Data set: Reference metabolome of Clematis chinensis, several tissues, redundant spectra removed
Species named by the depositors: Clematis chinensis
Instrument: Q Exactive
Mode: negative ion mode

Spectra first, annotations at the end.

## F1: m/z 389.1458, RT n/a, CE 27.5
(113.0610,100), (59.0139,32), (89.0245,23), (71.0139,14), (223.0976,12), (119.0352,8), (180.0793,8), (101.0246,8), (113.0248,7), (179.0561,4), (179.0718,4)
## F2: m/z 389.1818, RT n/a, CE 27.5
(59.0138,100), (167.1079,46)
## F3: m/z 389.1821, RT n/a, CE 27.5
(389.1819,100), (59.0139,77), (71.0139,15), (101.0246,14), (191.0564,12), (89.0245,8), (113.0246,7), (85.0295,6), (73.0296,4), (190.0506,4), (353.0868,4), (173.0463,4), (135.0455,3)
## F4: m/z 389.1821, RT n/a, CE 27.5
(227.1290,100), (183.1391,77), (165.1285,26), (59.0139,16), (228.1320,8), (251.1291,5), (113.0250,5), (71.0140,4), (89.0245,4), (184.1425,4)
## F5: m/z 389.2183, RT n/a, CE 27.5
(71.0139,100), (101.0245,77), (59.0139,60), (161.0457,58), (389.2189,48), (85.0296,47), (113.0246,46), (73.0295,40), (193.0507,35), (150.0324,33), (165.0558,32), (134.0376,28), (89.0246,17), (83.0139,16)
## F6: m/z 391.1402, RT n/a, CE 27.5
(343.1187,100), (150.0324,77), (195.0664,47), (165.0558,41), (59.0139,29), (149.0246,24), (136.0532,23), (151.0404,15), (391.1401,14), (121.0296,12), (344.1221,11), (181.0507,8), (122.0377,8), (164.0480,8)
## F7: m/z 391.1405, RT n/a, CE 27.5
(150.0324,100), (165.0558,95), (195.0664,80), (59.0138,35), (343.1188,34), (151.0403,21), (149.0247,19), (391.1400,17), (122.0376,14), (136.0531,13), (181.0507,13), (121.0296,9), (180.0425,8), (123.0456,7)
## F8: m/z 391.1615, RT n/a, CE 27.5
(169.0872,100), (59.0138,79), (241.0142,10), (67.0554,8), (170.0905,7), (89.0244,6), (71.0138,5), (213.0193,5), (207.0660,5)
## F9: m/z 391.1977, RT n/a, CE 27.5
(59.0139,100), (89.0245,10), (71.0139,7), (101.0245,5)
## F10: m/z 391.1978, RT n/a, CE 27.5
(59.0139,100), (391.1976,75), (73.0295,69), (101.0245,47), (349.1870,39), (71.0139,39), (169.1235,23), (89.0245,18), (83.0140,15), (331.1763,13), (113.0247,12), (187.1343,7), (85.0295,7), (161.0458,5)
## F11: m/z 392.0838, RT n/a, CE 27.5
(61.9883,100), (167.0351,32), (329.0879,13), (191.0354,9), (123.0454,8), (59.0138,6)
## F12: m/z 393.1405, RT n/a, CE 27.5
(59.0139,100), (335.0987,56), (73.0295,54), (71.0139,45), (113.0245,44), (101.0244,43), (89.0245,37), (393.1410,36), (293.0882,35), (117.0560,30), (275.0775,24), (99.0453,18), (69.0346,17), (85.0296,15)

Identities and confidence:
F1 (389.1458): The ion is C17H25O10-.
Peak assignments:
- 223.0976 C12H15O4-
- 179.0718 C10H11O3-
- 179.0561 C6H11O6-
- 119.0352 C4H7O4-
- 113.0610 C6H9O2-
- 113.0248 C5H5O3-
- 101.0246 C4H5O3-
- 89.0245 C3H5O3-
- 71.0139 C3H3O2-
- 59.0139 C2H3O2-
F2 (389.1818): The ion is C18H29O9-.
Peak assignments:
- 167.1079 C10H15O2-
- 59.0138 C2H3O2-
F3 (389.1821): Level 3: related to the [M-H]- ion of 12:4+3O fatty acyl hexoside, O=C(O)CC1CCC(=O)C1CC=CCCOC1OC(CO)C(O)C(O)C1O, with +H2 (+2.0157 Da). That gives C18H30O9 ([M-H]-). Treat the relationship as a lead only.
Peak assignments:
- 389.1819 precursor
- 113.0246 C5H5O3-
- 101.0246 C4H5O3-
- 89.0245 C3H5O3-
- 85.0295 C4H5O2-
- 73.0296 C3H5O2-
- 71.0139 C3H3O2-
- 59.0139 C2H3O2-
F4 (389.1821): Likely formula C18H30O9 ([M-H]-, ion C18H29O9-).
Peak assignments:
- 251.1291 C14H19O4-
- 227.1290 C12H19O4-
- 183.1391 C11H19O2-
- 165.1285 C11H17O-
- 113.0250 C5H5O3-
- 89.0245 C3H5O3-
- 71.0140 C3H3O2-
- 59.0139 C2H3O2-
F5 (389.2183): Likely formula C19H34O8 ([M-H]-, ion C19H33O8-). Class: Prenol lipids.
Peak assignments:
- 389.2189 precursor
- 193.0507 C10H9O4-
- 165.0558 C9H9O3-
- 161.0457 C6H9O5-
- 150.0324 C8H6O3-•
- 134.0376 C8H6O2-•
- 113.0246 C5H5O3-
- 101.0245 C4H5O3-
- 89.0246 C3H5O3-
- 85.0296 C4H5O2-
- 83.0139 C4H3O2-
- 73.0295 C3H5O2-
- 71.0139 C3H3O2-
- 59.0139 C2H3O2-
F6 (391.1402): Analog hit: methyl 4-[1,3-dihydroxy-1-(4-hydroxy-3-methoxyphenyl)propan-2-yl]oxy-3-methoxybenzoate | COC(=O)c1ccc(OC(CO)C(O)c2ccc(O)c(OC)c2)c(OC)c1 | [M-H]- | delta +14.0157 | +CH2. Ion C20H23O8-, neutral C20H24O8. Treat the relationship as a lead only.
Peak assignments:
- 391.1401 precursor
- 343.1187 C19H19O6- (CH4O2 lost)
- 195.0664 C10H11O4-
- 181.0507 C9H9O4-
- 165.0558 C9H9O3-
- 150.0324 C8H6O3-•
- 149.0246 C8H5O3-
- 136.0532 C8H8O2-•
- 121.0296 C7H5O2-
- 59.0139 C2H3O2-
F7 (391.1405): Level 3: related to the [M-H]- ion of methyl 4-[1,3-dihydroxy-1-(4-hydroxy-3-methoxyphenyl)propan-2-yl]oxy-3-methoxybenzoate, COC(=O)c1ccc(OC(CO)C(O)c2ccc(O)c(OC)c2)c(OC)c1, with +CH2 (+14.0157 Da). That gives C20H24O8 ([M-H]-). Treat the relationship as a lead only.
Peak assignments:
- 391.1400 precursor
- 343.1188 C19H19O6- (CH4O2 lost)
- 195.0664 C10H11O4-
- 181.0507 C9H9O4-
- 165.0558 C9H9O3-
- 150.0324 C8H6O3-•
- 149.0247 C8H5O3-
- 136.0531 C8H8O2-•
- 122.0376 C7H6O2-•
- 121.0296 C7H5O2-
- 59.0138 C2H3O2-
F8 (391.1615): Likely formula C15H24O8 ([M+CH3COO]-, ion C17H27O10-).
Peak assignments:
- 207.0660 C11H11O4-
- 169.0872 C9H13O3-
- 89.0244 C3H5O3-
- 71.0138 C3H3O2-
- 67.0554 C5H7-
- 59.0138 C2H3O2-
F9 (391.1977): The ion is C18H31O9-.
Peak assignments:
- 101.0245 C4H5O3-
- 89.0245 C3H5O3-
- 71.0139 C3H3O2-
- 59.0139 C2H3O2-
F10 (391.1978): The ion is C18H31O9-. Class: Prenol lipids.
Peak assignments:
- 391.1976 precursor
- 349.1870 C16H29O8- (C2H2O lost)
- 331.1763 C16H27O7- (C2H4O2 lost)
- 187.1343 C10H19O3-
- 169.1235 C10H17O2-
- 161.0458 C6H9O5-
- 113.0247 C5H5O3-
- 101.0245 C4H5O3-
- 89.0245 C3H5O3-
- 85.0295 C4H5O2-
- 83.0140 C4H3O2-
- 73.0295 C3H5O2-
- 71.0139 C3H3O2-
- 59.0139 C2H3O2-
F11 (392.0838): The ion is best explained as C14H18NO12-.
Peak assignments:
- 191.0354 C10H7O4-
- 167.0351 C8H7O4-
- 123.0454 C7H7O2-
- 59.0138 C2H3O2-
F12 (393.1405): The ion is C16H25O11-.
Peak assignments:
- 393.1410 precursor
- 335.0987 C13H19O10- (C3H6O lost)
- 293.0882 C11H17O9-
- 275.0775 C11H15O8-
- 117.0560 C5H9O3-
- 113.0245 C5H5O3-
- 101.0244 C4H5O3-
- 99.0453 C5H7O2-
- 89.0245 C3H5O3-
- 85.0296 C4H5O2-
- 73.0295 C3H5O2-
- 71.0139 C3H3O2-
- 69.0346 C4H5O-
- 59.0139 C2H3O2-
